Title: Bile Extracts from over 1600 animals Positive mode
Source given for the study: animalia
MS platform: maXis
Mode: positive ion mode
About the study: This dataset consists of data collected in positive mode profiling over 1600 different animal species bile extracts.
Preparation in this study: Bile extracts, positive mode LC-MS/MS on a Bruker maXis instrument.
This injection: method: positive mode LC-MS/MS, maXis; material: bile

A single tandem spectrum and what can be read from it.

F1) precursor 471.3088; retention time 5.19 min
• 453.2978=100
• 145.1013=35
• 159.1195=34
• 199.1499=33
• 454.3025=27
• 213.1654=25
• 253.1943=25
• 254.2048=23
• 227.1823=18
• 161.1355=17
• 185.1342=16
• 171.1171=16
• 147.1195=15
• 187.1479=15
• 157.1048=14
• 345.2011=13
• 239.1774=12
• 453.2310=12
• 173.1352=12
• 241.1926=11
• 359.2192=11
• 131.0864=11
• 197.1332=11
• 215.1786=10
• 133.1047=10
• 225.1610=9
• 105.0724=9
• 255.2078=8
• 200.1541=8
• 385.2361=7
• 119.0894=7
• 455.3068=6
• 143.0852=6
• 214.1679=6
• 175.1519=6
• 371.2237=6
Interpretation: Ion formula C27H44NaO5+; adduct and structure open. This ion alone may not settle the call. Confidence 0.92.
Assigned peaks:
m/z 131.0864 C10H11+
m/z 145.1013 C11H13+
m/z 185.1342 C14H17+
m/z 197.1332 C15H17+
m/z 199.1499 C15H19+
m/z 213.1654 C16H21+
m/z 227.1823 C17H23+
m/z 345.2011 C19H30NaO4+
m/z 371.2237 C21H32NaO4+
m/z 453.2978 C27H42NaO4+ loss of H2O
